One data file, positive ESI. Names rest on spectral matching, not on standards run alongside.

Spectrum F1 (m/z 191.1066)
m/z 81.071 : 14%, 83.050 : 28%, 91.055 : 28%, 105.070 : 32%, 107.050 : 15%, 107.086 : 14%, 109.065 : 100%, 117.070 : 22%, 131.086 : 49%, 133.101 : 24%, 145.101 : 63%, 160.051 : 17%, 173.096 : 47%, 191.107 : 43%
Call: Ion formula C12H15O2+; adduct and structure open. (p = 1.00). CE 27.5.
Assigned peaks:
- 81.071 = C6H9+
- 83.050 = C5H7O+
- 91.055 = C7H7+
- 105.070 = C8H9+ (C4H6O2 lost)
- 107.050 = C7H7O+ (C5H8O lost)
- 107.086 = C8H11+ (C4H4O2 lost)
- 109.065 = C7H9O+ (C5H6O lost)
- 117.070 = C9H9+ (C3H6O2 lost)
- 131.086 = C10H11+ (C2H4O2 lost)
- 133.101 = C10H13+ (C2H2O2 lost)
- 145.101 = C11H13+ (CH2O2 lost)
- 173.096 = C12H13O+ (H2O lost)
- 191.107 = C12H15O2+ (precursor)

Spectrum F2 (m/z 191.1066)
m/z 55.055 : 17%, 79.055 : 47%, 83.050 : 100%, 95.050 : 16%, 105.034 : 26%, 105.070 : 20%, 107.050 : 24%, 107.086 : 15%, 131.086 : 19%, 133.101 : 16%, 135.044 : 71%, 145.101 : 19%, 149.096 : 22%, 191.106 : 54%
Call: Ion formula C12H15O2+; adduct and structure open. (p = 1.00). CE 27.5.
Assigned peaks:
- 55.055 = C4H7+
- 79.055 = C6H7+
- 83.050 = C5H7O+
- 95.050 = C6H7O+ (C6H8O lost)
- 105.034 = C7H5O+ (C5H10O lost)
- 105.070 = C8H9+ (C4H6O2 lost)
- 107.050 = C7H7O+ (C5H8O lost)
- 107.086 = C8H11+ (C4H4O2 lost)
- 131.086 = C10H11+ (C2H4O2 lost)
- 133.101 = C10H13+ (C2H2O2 lost)
- 135.044 = C8H7O2+ (C4H8 lost)
- 145.101 = C11H13+ (CH2O2 lost)
- 149.096 = C10H13O+ (C2H2O lost)
- 191.106 = C12H15O2+ (precursor)

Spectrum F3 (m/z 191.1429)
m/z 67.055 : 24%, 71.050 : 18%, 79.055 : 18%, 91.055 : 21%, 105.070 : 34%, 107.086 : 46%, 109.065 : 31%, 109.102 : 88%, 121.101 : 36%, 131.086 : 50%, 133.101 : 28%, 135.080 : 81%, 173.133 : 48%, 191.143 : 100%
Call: Ion formula C13H19O+; adduct and structure open. (p = 1.00). CE 27.5.
Structure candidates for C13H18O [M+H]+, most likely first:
- 4-(2,6,6-trimethylcyclohex-2-en-1-ylidene)but-3-en-2-one, CC(=O)C=C=C1C(C)=CCCC1(C)C, p=0.23
- 4-(6,6-dimethyl-2-bicyclo[3.1.1]hept-2-enyl)but-3-en-2-one, CC(=O)C=CC1=CCC2CC1C2(C)C, p=0.08
- none of these, p=0.69
Assigned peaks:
- 67.055 = C5H7+
- 71.050 = C4H7O+
- 79.055 = C6H7+
- 91.055 = C7H7+
- 105.070 = C8H9+ (C5H10O lost)
- 107.086 = C8H11+ (C5H8O lost)
- 109.065 = C7H9O+ (C6H10 lost)
- 109.102 = C8H13+ (C5H6O lost)
- 121.101 = C9H13+ (C4H6O lost)
- 131.086 = C10H11+ (C3H8O lost)
- 133.101 = C10H13+ (C3H6O lost)
- 135.080 = C9H11O+ (C4H8 lost)
- 173.133 = C13H17+ (H2O lost)
- 191.143 = C13H19O+ (precursor)

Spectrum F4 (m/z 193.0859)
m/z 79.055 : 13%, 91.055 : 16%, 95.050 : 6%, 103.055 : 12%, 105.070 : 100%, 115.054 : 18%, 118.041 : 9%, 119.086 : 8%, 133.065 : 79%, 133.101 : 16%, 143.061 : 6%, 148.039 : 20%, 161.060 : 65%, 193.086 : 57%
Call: Ion formula C11H13O3+; adduct and structure open. (p = 1.00). CE 27.5.
Assigned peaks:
- 79.055 = C6H7+
- 91.055 = C7H7+
- 95.050 = C6H7O+ (C5H6O2 lost)
- 103.055 = C8H7+ (C3H6O3 lost)
- 105.070 = C8H9+ (C3H4O3 lost)
- 115.054 = C9H7+ (C2H6O3 lost)
- 119.086 = C9H11+ (C2H2O3 lost)
- 133.065 = C9H9O+ (C2H4O2 lost)
- 161.060 = C10H9O2+ (CH4O lost)
- 193.086 = C11H13O3+ (precursor)

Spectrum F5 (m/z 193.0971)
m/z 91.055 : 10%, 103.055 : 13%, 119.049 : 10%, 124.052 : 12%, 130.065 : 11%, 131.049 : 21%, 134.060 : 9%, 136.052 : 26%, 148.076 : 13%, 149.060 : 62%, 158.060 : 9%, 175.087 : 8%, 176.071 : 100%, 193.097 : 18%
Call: Ion C10H13N2O2+, likely [M+H]+ of C10H12N2O2; structure open. (p = 0.92). CE 27.5.
Assigned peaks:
- 91.055 = C7H7+
- 103.055 = C8H7+ (C2H6N2O2 lost)
- 119.049 = C8H7O+ (C2H6N2O lost)
- 124.052 = C7H8O2+•
- 130.065 = C9H8N+ (CH5NO2 lost)
- 131.049 = C9H7O+ (CH6N2O lost)
- 134.060 = C8H8NO+ (C2H5NO lost)
- 136.052 = C8H8O2+•
- 148.076 = C9H10NO+ (CH3NO lost)
- 149.060 = C9H9O2+ (CH4N2 lost)
- 158.060 = C10H8NO+ (H2O + NH3 lost)
- 175.087 = C10H11N2O+ (H2O lost)
- 176.071 = C10H10NO2+ (NH3 lost)
- 193.097 = C10H13N2O2+ (precursor)

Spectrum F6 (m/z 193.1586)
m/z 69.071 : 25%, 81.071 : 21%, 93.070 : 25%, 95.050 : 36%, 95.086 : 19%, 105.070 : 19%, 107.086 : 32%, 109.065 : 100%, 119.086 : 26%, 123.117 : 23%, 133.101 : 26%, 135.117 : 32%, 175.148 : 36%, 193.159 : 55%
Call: Ion formula C13H21O+; adduct and structure open. (p = 1.00). CE 27.5.
Structure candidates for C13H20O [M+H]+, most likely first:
- Ionone, CC(=O)C=CC1C(C)=CCCC1(C)C, p=0.39
- pseudoionone, CC(=O)C=CC=C(C)CCC=C(C)C, p=0.10
- 7-methyl-4-propan-2-yl-1,3,3a,4,5,7a-hexahydroinden-2-one, CC1=CCC(C(C)C)C2CC(=O)CC12, p=0.04
- none of these, p=0.47
Assigned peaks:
- 69.071 = C5H9+
- 81.071 = C6H9+
- 93.070 = C7H9+
- 95.050 = C6H7O+ (C7H14 lost)
- 95.086 = C7H11+ (C6H10O lost)
- 105.070 = C8H9+ (C5H12O lost)
- 107.086 = C8H11+ (C5H10O lost)
- 109.065 = C7H9O+ (C6H12 lost)
- 119.086 = C9H11+ (C4H10O lost)
- 123.117 = C9H15+ (C4H6O lost)
- 133.101 = C10H13+ (C3H8O lost)
- 135.117 = C10H15+ (C3H6O lost)
- 175.148 = C13H19+ (H2O lost)
- 193.159 = C13H21O+ (precursor)

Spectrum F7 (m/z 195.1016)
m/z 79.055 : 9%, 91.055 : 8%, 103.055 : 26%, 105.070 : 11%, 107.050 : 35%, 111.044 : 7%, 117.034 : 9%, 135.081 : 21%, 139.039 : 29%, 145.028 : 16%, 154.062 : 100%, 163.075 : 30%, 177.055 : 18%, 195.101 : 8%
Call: Ion C11H15O3+, likely [M+H]+ of C11H14O3; structure open. (p = 0.96). CE 27.5.
Structure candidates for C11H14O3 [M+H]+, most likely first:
- Methoxyeugenol, C=CCc1cc(OC)c(O)c(OC)c1, p=0.49
- none of these, p=0.51
Assigned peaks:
- 79.055 = C6H7+
- 91.055 = C7H7+
- 103.055 = C8H7+ (C3H8O3 lost)
- 105.070 = C8H9+ (C3H6O3 lost)
- 107.050 = C7H7O+ (C4H8O2 lost)
- 111.044 = C6H7O2+ (C5H8O lost)
- 117.034 = C8H5O+ (C3H10O2 lost)
- 135.081 = C9H11O+ (C2H4O2 lost)
- 139.039 = C7H7O3+ (C4H8 lost)
- 154.062 = C8H10O3+•
- 163.075 = C10H11O2+ (CH4O lost)
- 195.101 = C11H15O3+ (precursor)

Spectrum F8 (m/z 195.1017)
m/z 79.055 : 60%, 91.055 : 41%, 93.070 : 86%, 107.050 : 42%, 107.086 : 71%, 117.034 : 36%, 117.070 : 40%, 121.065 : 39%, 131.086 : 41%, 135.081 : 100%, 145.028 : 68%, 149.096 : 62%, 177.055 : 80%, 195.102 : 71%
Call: Ion formula C11H15O3+; adduct and structure open. (p = 1.00). CE 27.5.
Assigned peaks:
- 79.055 = C6H7+
- 91.055 = C7H7+
- 93.070 = C7H9+
- 107.050 = C7H7O+ (C4H8O2 lost)
- 107.086 = C8H11+ (C3H4O3 lost)
- 117.034 = C8H5O+ (C3H10O2 lost)
- 117.070 = C9H9+ (C2H6O3 lost)
- 121.065 = C8H9O+ (C3H6O2 lost)
- 131.086 = C10H11+ (CH2O2 + H2O lost)
- 135.081 = C9H11O+ (C2H4O2 lost)
- 149.096 = C10H13O+ (CH2O2 lost)
- 195.102 = C11H15O3+ (precursor)

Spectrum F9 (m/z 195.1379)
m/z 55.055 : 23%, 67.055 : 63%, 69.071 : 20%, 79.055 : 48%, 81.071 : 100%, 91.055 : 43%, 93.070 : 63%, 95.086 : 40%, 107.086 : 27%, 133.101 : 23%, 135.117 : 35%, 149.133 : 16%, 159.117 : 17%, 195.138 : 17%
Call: Ion formula C12H19O2+; adduct and structure open. (p = 1.00). CE 27.5.
Assigned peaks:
- 55.055 = C4H7+
- 67.055 = C5H7+
- 69.071 = C5H9+
- 79.055 = C6H7+
- 81.071 = C6H9+
- 91.055 = C7H7+
- 93.070 = C7H9+
- 95.086 = C7H11+
- 107.086 = C8H11+ (C4H8O2 lost)
- 133.101 = C10H13+ (C2H6O2 lost)
- 135.117 = C10H15+ (C2H4O2 lost)
- 149.133 = C11H17+ (CH2O2 lost)
- 159.117 = C12H15+ (2 H2O lost)
- 195.138 = C12H19O2+ (precursor)

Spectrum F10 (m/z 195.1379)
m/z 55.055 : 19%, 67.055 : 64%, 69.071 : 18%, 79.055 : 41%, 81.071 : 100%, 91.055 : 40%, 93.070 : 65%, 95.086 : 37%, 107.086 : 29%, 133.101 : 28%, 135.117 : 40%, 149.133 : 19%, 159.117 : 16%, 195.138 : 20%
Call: Ion formula C12H19O2+; adduct and structure open. (p = 1.00). CE 27.5.
Assigned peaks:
- 55.055 = C4H7+
- 67.055 = C5H7+
- 69.071 = C5H9+
- 79.055 = C6H7+
- 81.071 = C6H9+
- 91.055 = C7H7+
- 93.070 = C7H9+
- 95.086 = C7H11+
- 107.086 = C8H11+ (C4H8O2 lost)
- 133.101 = C10H13+ (C2H6O2 lost)
- 135.117 = C10H15+ (C2H4O2 lost)
- 149.133 = C11H17+ (CH2O2 lost)
- 159.117 = C12H15+ (2 H2O lost)
- 195.138 = C12H19O2+ (precursor)

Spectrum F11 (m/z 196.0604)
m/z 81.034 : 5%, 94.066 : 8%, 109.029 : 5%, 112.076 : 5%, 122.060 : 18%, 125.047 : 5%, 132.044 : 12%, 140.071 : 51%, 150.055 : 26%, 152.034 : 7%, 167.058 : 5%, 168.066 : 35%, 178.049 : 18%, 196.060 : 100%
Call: Ion C9H10NO4+, likely [M+H]+ of C9H9NO4; structure open. (p = 0.92). CE 27.5.
Assigned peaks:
- 81.034 = C5H5O+
- 94.066 = C6H8N+
- 109.029 = C6H5O2+ (C3H5NO2 lost)
- 112.076 = C6H10NO+ (C3O3 lost)
- 122.060 = C7H8NO+ (C2H2O3 lost)
- 132.044 = C8H6NO+ (CH2O2 + H2O lost)
- 140.071 = C7H10NO2+ (C2O2 lost)
- 150.055 = C8H8NO2+ (CH2O2 lost)
- 152.034 = C7H6NO3+ (C2H4O lost)
- 167.058 = C8H9NO3+•
- 168.066 = C8H10NO3+ (CO lost)
- 196.060 = C9H10NO4+ (precursor)

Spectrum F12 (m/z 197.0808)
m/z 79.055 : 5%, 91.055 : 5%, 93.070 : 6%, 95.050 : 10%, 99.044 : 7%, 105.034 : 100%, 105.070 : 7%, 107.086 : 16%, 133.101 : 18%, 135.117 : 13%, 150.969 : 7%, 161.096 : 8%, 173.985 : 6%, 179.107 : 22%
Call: Ion C10H13O4+, likely [M+H]+ of C10H12O4; structure open. (p = 1.00). CE 27.5.
Structure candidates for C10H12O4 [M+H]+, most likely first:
- 2,3-dihydroxypropyl benzoate, O=C(OCC(O)CO)c1ccccc1, p=0.22
- none of these, p=0.78
Assigned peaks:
- 79.055 = C6H7+
- 91.055 = C7H7+
- 93.070 = C7H9+
- 95.050 = C6H7O+
- 99.044 = C5H7O2+ (C5H6O2 lost)
- 105.034 = C7H5O+ (C3H8O3 lost)
- 105.070 = C8H9+ (C2H4O4 lost)
- 107.086 = C8H11+ (C2H2O4 lost)

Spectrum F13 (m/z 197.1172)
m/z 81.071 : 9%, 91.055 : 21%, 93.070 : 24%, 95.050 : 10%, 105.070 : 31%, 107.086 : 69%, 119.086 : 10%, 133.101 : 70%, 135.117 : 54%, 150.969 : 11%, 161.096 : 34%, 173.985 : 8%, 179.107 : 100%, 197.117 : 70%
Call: [M+H]+ of Loliolide (C11H16O3); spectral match. C1(=O)C=C2C(C)(C)CC(O)CC2(C)O1. CE 27.5.
Assigned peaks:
- 81.071 = C6H9+
- 91.055 = C7H7+
- 93.070 = C7H9+
- 95.050 = C6H7O+
- 105.070 = C8H9+ (C3H8O3 lost)
- 107.086 = C8H11+ (C3H6O3 lost)
- 119.086 = C9H11+ (C2H6O3 lost)
- 133.101 = C10H13+ (CH2O2 + H2O lost)
- 135.117 = C10H15+ (CH2O3 lost)
- 161.096 = C11H13O+ (2 H2O lost)
- 179.107 = C11H15O2+ (H2O lost)
- 197.117 = C11H17O3+ (precursor)

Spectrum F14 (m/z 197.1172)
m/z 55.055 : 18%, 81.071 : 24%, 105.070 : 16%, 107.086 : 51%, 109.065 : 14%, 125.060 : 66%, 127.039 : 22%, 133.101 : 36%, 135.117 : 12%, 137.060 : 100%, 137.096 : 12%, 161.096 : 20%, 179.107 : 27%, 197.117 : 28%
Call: Ion formula C11H17O3+; adduct and structure open. (p = 1.00). CE 27.5.
Assigned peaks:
- 55.055 = C4H7+
- 81.071 = C6H9+
- 105.070 = C8H9+ (C3H8O3 lost)
- 107.086 = C8H11+ (C3H6O3 lost)
- 109.065 = C7H9O+ (C4H8O2 lost)
- 125.060 = C7H9O2+ (C4H8O lost)
- 127.039 = C6H7O3+ (C5H10 lost)
- 133.101 = C10H13+ (CH2O2 + H2O lost)
- 135.117 = C10H15+ (CH2O3 lost)
- 137.060 = C8H9O2+ (C3H8O lost)
- 137.096 = C9H13O+ (C2H4O2 lost)
- 161.096 = C11H13O+ (2 H2O lost)
- 179.107 = C11H15O2+ (H2O lost)
- 197.117 = C11H17O3+ (precursor)

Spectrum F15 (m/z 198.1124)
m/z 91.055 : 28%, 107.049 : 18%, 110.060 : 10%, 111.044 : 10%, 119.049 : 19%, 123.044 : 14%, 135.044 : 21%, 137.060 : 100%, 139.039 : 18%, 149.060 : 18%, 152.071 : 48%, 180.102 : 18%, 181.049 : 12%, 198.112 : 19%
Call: Ion C10H16NO3+, likely [M+H]+ of C10H15NO3; structure open. (p = 0.96). CE 27.5.
Structure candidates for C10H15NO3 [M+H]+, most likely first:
- 4-[2-(2-hydroxyethylamino)ethyl]benzene-1,2-diol, OCCNCCc1ccc(O)c(O)c1, p=0.30
- CC(O)NCCc1ccc(O)c(O)c1 (in silico), p=0.10
- none of these, p=0.60
Assigned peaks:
- 91.055 = C7H7+
- 107.049 = C7H7O+ (C3H9NO2 lost)
- 110.060 = C6H8NO+ (C4H8O2 lost)
- 111.044 = C6H7O2+ (C4H9NO lost)
- 119.049 = C8H7O+ (C2H9NO2 lost)
- 123.044 = C7H7O2+ (C3H9NO lost)
- 135.044 = C8H7O2+ (C2H9NO lost)
- 137.060 = C8H9O2+ (C2H7NO lost)
- 139.039 = C7H7O3+ (C3H9N lost)
- 149.060 = C9H9O2+ (CH7NO lost)
- 152.071 = C8H10NO2+ (C2H6O lost)
- 180.102 = C10H14NO2+ (H2O lost)
- 198.112 = C10H16NO3+ (precursor)

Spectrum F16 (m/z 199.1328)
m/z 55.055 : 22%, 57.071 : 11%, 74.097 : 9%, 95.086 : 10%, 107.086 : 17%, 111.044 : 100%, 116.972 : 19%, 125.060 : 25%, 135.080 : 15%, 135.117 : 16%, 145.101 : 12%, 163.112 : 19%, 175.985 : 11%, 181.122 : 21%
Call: Ion formula C11H19O3+; adduct and structure open. (p = 1.00). CE 27.5.
Assigned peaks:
- 55.055 = C4H7+
- 57.071 = C4H9+
- 95.086 = C7H11+
- 107.086 = C8H11+ (C3H8O3 lost)
- 111.044 = C6H7O2+ (C5H12O lost)
- 125.060 = C7H9O2+ (C4H10O lost)
- 135.080 = C9H11O+ (C2H8O2 lost)
- 135.117 = C10H15+ (CH2O2 + H2O lost)
- 145.101 = C11H13+ (3 H2O lost)
- 163.112 = C11H15O+ (2 H2O lost)
- 181.122 = C11H17O2+ (H2O lost)

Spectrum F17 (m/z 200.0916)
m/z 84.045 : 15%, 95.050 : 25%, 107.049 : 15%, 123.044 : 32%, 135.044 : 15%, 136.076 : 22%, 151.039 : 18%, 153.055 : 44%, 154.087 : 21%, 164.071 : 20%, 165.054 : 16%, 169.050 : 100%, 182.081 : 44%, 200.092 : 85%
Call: Ion formula C9H14NO4+; adduct and structure open. (p = 0.98). CE 27.5.
Assigned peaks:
- 84.045 = C4H6NO+
- 95.050 = C6H7O+
- 107.049 = C7H7O+ (C2H7NO3 lost)
- 123.044 = C7H7O2+ (C2H7NO2 lost)
- 135.044 = C8H7O2+ (CH7NO2 lost)
- 136.076 = C8H10NO+ (CH2O2 + H2O lost)
- 151.039 = C8H7O3+ (CH7NO lost)
- 153.055 = C8H9O3+ (CH5NO lost)
- 154.087 = C8H12NO2+ (CH2O2 lost)
- 164.071 = C9H10NO2+ (2 H2O lost)
- 165.054 = C9H9O3+ (H2O + NH3 lost)
- 169.050 = C8H9O4+ (CH5N lost)
- 182.081 = C9H12NO3+ (H2O lost)
- 200.092 = C9H14NO4+ (precursor)

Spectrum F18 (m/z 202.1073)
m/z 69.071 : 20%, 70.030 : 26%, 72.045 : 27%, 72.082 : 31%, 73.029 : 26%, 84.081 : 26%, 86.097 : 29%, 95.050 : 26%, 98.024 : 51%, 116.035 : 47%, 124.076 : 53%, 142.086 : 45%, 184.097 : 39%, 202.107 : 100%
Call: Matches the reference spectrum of pantothenic acid. Formula C9H17NO5, ion [M+H-H2O]+, structure CC(C)(CO)C(O)C(=O)NCCC(=O)O. CE 27.5.
Assigned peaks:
- 69.071 = C5H9+
- 70.030 = C3H4NO+
- 72.045 = C3H6NO+
- 73.029 = C3H5O2+
- 86.097 = C5H12N+
- 95.050 = C6H7O+
- 98.024 = C4H4NO2+
- 116.035 = C4H6NO3+ (piece *C(=O)NCCC(=O)O)
- 124.076 = C7H10NO+ (C2H6O3 lost)
- 142.086 = C7H12NO2+ (C2H4O2 lost)
- 184.097 = C9H14NO3+ (H2O lost)
- 202.107 = C9H16NO4+ (precursor)

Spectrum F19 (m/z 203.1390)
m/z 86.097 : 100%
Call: Ion C9H19N2O3+, likely [M+H]+ of C9H18N2O3; structure open. (p = 0.99). CE 27.5.
Structure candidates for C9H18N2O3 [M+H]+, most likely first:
- Ala-Ile, CCC(C)C(NC(=O)C(C)N)C(=O)O, p=0.24
- Ala-Leu, CC(C)CC(NC(=O)C(C)N)C(=O)O, p=0.04
- none of these, p=0.72
Assigned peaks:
- 86.097 = C5H12N+

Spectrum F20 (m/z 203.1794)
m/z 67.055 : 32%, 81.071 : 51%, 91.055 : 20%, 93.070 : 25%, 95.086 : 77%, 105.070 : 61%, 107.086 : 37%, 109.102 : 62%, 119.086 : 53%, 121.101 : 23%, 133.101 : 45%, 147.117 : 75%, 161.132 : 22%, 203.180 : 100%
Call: Ion formula C15H23+; adduct and structure open. (p = 1.00). CE 27.5.
Assigned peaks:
- 67.055 = C5H7+
- 81.071 = C6H9+
- 91.055 = C7H7+
- 93.070 = C7H9+
- 95.086 = C7H11+
- 105.070 = C8H9+ (C7H14 lost)
- 107.086 = C8H11+ (C7H12 lost)
- 109.102 = C8H13+ (C7H10 lost)
- 119.086 = C9H11+ (C6H12 lost)
- 121.101 = C9H13+ (C6H10 lost)
- 133.101 = C10H13+ (C5H10 lost)
- 147.117 = C11H15+ (C4H8 lost)
- 161.132 = C12H17+ (C3H6 lost)
- 203.180 = C15H23+ (precursor)

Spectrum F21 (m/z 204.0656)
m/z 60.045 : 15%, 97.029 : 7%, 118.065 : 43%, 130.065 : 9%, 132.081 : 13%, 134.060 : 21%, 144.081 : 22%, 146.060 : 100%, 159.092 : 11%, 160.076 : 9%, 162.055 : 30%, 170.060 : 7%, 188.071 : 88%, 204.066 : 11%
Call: Ion formula C11H10NO3+; adduct and structure open. (p = 0.98). CE 27.5.
Structure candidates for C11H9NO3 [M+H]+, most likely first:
- Indole-3-pyrubate, O=C(O)C(=O)Cc1c[nH]c2ccccc12, p=0.21
- 1H-indol-3-ylmethyl 2-oxoacetate, O=CC(=O)OCc1c[nH]c2ccccc12, p=0.11
- none of these, p=0.68
Assigned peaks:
- 97.029 = C5H5O2+
- 118.065 = C8H8N+ (C3H2O3 lost)
- 130.065 = C9H8N+ (C2H2O3 lost)
- 132.081 = C9H10N+ (C2O3 lost)
- 134.060 = C8H8NO+ (C3H2O2 lost)
- 146.060 = C9H8NO+ (C2H2O2 lost)
- 160.076 = C10H10NO+ (CO2 lost)
- 162.055 = C9H8NO2+ (C2H2O lost)
- 204.066 = C11H10NO3+ (precursor)

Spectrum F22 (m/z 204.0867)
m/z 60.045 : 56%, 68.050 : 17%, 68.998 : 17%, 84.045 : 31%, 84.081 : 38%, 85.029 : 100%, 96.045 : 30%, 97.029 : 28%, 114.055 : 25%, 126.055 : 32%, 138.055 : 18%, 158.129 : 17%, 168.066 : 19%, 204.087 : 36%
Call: Ion formula C8H14NO5+; adduct and structure open. (p = 0.99). CE 27.5.
Structure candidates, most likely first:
- CC1=NC2C(O1)OC(CO)C(O)C2O as [M+H]+, p=0.18
- N-Acetyl-glucopyranosylamine, CC(=O)NC1OC(CO)C(O)C(O)C1O as [M+H-H2O]+, p=0.04
- none of these, p=0.78
Assigned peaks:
- 60.045 = C2H6NO+
- 68.050 = C4H6N+
- 68.998 = C3HO2+
- 84.045 = C4H6NO+
- 84.081 = C5H10N+
- 85.029 = C4H5O2+
- 96.045 = C5H6NO+
- 97.029 = C5H5O2+
- 114.055 = C5H8NO2+ (C3H6O3 lost)
- 126.055 = C6H8NO2+ (C2H6O3 lost)
- 138.055 = C7H8NO2+ (CH6O3 lost)
- 168.066 = C8H10NO3+ (2 H2O lost)
- 204.087 = C8H14NO5+ (precursor)

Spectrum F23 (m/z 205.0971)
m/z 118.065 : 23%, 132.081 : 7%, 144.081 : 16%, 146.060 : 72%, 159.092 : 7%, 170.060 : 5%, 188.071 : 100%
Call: Neutral formula C11H12N2O2 ([M+H]+); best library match Tryptophan, SMILES NC(Cc1c[nH]c2ccccc12)C(=O)O. Could also be O=C(O)CNCc1c[nH]c2ccccc12. CE 27.5.
Assigned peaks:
- 118.065 = C8H8N+ (C3H5NO2 lost)
- 132.081 = C9H10N+ (C2H3NO2 lost)
- 144.081 = C10H10N+ (CH3NO2 lost)
- 146.060 = C9H8NO+ (C2H5NO lost)
- 159.092 = C10H11N2+ (CH2O2 lost)
- 170.060 = C11H8NO+ (H2O + NH3 lost)
- 188.071 = C11H10NO2+ (NH3 lost)

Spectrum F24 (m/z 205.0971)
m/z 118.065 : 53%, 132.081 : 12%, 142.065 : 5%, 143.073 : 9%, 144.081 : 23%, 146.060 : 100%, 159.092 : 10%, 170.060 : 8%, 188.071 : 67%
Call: [M+H]+ of Tryptophan (C11H12N2O2); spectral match. NC(Cc1c[nH]c2ccccc12)C(=O)O. CE 27.5.
Assigned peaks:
- 118.065 = C8H8N+ (piece *c1c[nH]c2ccccc12)
- 132.081 = C9H10N+ (piece *Cc1c[nH]c2ccccc12)
- 142.065 = C10H8N+ (CH5NO2 lost)
- 144.081 = C10H10N+ (CH3NO2 lost)
- 146.060 = C9H8NO+ (C2H5NO lost)
- 159.092 = C10H11N2+ tryptophan immonium
- 170.060 = C11H8NO+ (H2O + NH3 lost)
- 188.071 = C11H10NO2+ (NH3 lost)

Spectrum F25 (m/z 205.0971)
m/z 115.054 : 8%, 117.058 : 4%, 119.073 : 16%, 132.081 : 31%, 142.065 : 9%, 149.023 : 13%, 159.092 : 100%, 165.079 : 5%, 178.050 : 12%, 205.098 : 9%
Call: Ion C11H13N2O2+, likely [M+H]+ of C11H12N2O2; structure open. (p = 0.99). CE 27.5.
Structure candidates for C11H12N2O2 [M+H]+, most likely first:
- 2-amino-3-[4-(cyanomethyl)phenyl]propanoic acid, N#CCc1ccc(CC(N)C(=O)O)cc1, p=0.24
- 3-(7aH-indol-3-yl)-2-aminopropanoic acid, NC(CC1=C2C=CC=CC2N=C1)C(=O)O, p=0.07
- N#CCNC(Cc1ccccc1)C(=O)O (in silico), p=0.03
- none of these, p=0.66
Assigned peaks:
- 115.054 = C9H7+ (C2H6N2O2 lost)
- 119.073 = C8H9N+•
- 132.081 = C9H10N+ (C2H3NO2 lost)
- 142.065 = C10H8N+ (CH5NO2 lost)
- 159.092 = C10H11N2+ (CH2O2 lost)
- 205.098 = C11H13N2O2+ (precursor)

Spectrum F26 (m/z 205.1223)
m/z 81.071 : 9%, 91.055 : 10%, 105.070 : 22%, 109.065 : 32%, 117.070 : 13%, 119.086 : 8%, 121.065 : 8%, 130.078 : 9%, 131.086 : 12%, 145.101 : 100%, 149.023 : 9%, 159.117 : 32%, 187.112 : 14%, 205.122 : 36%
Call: Ion formula C13H17O2+; adduct and structure open. (p = 1.00). CE 27.5.
Assigned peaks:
- 81.071 = C6H9+
- 91.055 = C7H7+
- 105.070 = C8H9+
- 109.065 = C7H9O+ (C6H8O lost)
- 117.070 = C9H9+ (C4H8O2 lost)
- 119.086 = C9H11+ (C4H6O2 lost)
- 121.065 = C8H9O+ (C5H8O lost)
- 131.086 = C10H11+ (C3H6O2 lost)
- 145.101 = C11H13+ (C2H4O2 lost)
- 159.117 = C12H15+ (CH2O2 lost)
- 187.112 = C13H15O+ (H2O lost)
- 205.122 = C13H17O2+ (precursor)

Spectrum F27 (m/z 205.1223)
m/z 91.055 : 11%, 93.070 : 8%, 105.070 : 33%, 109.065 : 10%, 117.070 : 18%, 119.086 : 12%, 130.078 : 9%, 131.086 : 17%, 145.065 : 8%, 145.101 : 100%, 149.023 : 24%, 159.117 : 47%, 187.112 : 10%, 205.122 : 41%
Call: Ion formula C13H17O2+; adduct and structure open. (p = 1.00). CE 27.5.
Assigned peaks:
- 91.055 = C7H7+
- 93.070 = C7H9+
- 105.070 = C8H9+
- 109.065 = C7H9O+ (C6H8O lost)
- 117.070 = C9H9+ (C4H8O2 lost)
- 119.086 = C9H11+ (C4H6O2 lost)
- 131.086 = C10H11+ (C3H6O2 lost)
- 145.065 = C10H9O+ (C3H8O lost)
- 145.101 = C11H13+ (C2H4O2 lost)
- 159.117 = C12H15+ (CH2O2 lost)
- 187.112 = C13H15O+ (H2O lost)
- 205.122 = C13H17O2+ (precursor)

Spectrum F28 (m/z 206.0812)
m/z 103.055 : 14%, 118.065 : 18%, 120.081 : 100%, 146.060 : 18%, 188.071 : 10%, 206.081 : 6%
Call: Ion formula C11H12NO3+; adduct and structure open. (p = 1.00). CE 27.5.
Structure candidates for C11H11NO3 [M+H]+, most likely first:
- 3-(2,3-dihydroindol-1-yl)-3-oxopropanoic acid, O=C(O)CC(=O)N1CCc2ccccc21, p=0.12
- O=C(O)CC(=O)NC=Cc1ccccc1 (in silico), p=0.03
- none of these, p=0.85
Assigned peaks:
- 103.055 = C8H7+
- 118.065 = C8H8N+ (C3H4O3 lost)
- 120.081 = C8H10N+ (C3H2O3 lost)
- 146.060 = C9H8NO+ (C2H4O2 lost)
- 188.071 = C11H10NO2+ (H2O lost)
- 206.081 = C11H12NO3+ (precursor)

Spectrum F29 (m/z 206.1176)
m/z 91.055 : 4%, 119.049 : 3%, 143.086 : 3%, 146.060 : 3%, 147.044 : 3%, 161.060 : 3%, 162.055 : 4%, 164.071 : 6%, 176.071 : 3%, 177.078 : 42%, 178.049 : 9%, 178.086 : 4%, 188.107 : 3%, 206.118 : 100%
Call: Ion formula C12H16NO2+; adduct and structure open. (p = 0.92). CE 27.5.
Structure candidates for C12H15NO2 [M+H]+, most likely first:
- CCCC1=NCCc2cc(O)c(O)cc21 (in silico), p=0.12
- none of these, p=0.88
Assigned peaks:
- 91.055 = C7H7+
- 119.049 = C8H7O+ (C4H9NO lost)
- 143.086 = C11H11+ (CH5NO2 lost)
- 146.060 = C9H8NO+ (C3H8O lost)
- 147.044 = C9H7O2+ (C3H9N lost)
- 161.060 = C10H9O2+ (C2H7N lost)
- 162.055 = C9H8NO2+ (C3H8 lost)
- 164.071 = C9H10NO2+ (C3H6 lost)
- 176.071 = C10H10NO2+ (C2H6 lost)
- 177.078 = C10H11NO2+•
- 178.086 = C10H12NO2+ (C2H4 lost)
- 188.107 = C12H14NO+ (H2O lost)
- 206.118 = C12H16NO2+ (precursor)

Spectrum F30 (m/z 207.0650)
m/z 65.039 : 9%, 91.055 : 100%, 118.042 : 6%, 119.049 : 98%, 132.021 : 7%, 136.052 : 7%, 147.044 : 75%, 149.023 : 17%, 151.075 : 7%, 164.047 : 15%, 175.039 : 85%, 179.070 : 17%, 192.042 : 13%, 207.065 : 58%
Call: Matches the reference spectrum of Sinapic acid. Formula C11H12O5, ion [M+H-H2O]+, structure COc1cc(C=CC(=O)O)cc(OC)c1O. CE 27.5.
Assigned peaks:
- 65.039 = C5H5+
- 91.055 = C7H7+ benzyl/tropylium
- 119.049 = C8H7O+ (C3H4O3 lost)
- 147.044 = C9H7O2+ coumaroyl acylium
- 149.023 = C8H5O3+ (C3H6O lost)
- 164.047 = C9H8O3+•
- 175.039 = C10H7O3+ (CH4O lost)
- 179.070 = C10H11O3+ (CO lost)
- 192.042 = C10H8O4+•
- 207.065 = C11H11O4+ (precursor)

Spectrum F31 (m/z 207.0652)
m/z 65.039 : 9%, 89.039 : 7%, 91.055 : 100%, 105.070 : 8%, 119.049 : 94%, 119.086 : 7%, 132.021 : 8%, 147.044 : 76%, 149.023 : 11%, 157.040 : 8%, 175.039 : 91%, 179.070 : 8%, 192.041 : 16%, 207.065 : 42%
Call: Neutral formula C11H12O5 ([M+H-H2O]+); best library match Sinapic acid, SMILES COc1cc(C=CC(=O)O)cc(OC)c1O. CE 27.5.
Assigned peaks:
- 65.039 = C5H5+
- 89.039 = C7H5+
- 91.055 = C7H7+ benzyl/tropylium
- 119.049 = C8H7O+ (C3H4O3 lost)
- 147.044 = C9H7O2+ coumaroyl acylium
- 149.023 = C8H5O3+ (C3H6O lost)
- 175.039 = C10H7O3+ (CH4O lost)
- 179.070 = C10H11O3+ (CO lost)
- 192.041 = C10H8O4+•
- 207.065 = C11H11O4+ (precursor)

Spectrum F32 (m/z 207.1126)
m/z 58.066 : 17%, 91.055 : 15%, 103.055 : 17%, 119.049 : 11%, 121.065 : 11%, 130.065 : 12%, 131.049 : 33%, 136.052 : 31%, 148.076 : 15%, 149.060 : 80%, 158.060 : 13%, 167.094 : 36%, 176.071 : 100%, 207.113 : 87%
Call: Ion C11H15N2O2+, likely [M+H]+ of C11H14N2O2; structure open. (p = 0.96). CE 27.5.
Assigned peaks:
- 58.066 = C3H8N+
- 91.055 = C7H7+
- 103.055 = C8H7+
- 119.049 = C8H7O+ (C3H8N2O lost)
- 121.065 = C8H9O+ (C3H6N2O lost)
- 130.065 = C9H8N+ (C2H7NO2 lost)
- 131.049 = C9H7O+ (C2H8N2O lost)
- 136.052 = C8H8O2+•
- 148.076 = C9H10NO+ (C2H5NO lost)
- 149.060 = C9H9O2+ (C2H6N2 lost)
- 158.060 = C10H8NO+ (CH7NO lost)
- 167.094 = C9H13NO2+•
- 176.071 = C10H10NO2+ (CH5N lost)
- 207.113 = C11H15N2O2+ (precursor)

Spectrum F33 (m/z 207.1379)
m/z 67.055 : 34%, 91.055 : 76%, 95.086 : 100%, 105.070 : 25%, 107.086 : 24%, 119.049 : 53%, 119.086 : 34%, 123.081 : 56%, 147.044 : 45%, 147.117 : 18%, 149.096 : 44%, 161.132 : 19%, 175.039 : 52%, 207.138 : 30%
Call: Ion formula C13H19O2+; adduct and structure open. (p = 1.00). CE 27.5.
Assigned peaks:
- 67.055 = C5H7+
- 91.055 = C7H7+
- 95.086 = C7H11+
- 105.070 = C8H9+
- 107.086 = C8H11+
- 119.049 = C8H7O+ (C5H12O lost)
- 119.086 = C9H11+ (C4H8O2 lost)
- 123.081 = C8H11O+ (C5H8O lost)
- 147.117 = C11H15+ (C2H4O2 lost)
- 149.096 = C10H13O+ (C3H6O lost)
- 161.132 = C12H17+ (CH2O2 lost)
- 207.138 = C13H19O2+ (precursor)

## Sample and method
Organism listed for the study: Portulaca oleracea
Mass spectrometer: Q Exactive
Dataset: Reference metabolome of Portulaca oleracea, several tissues, redundant spectra removed
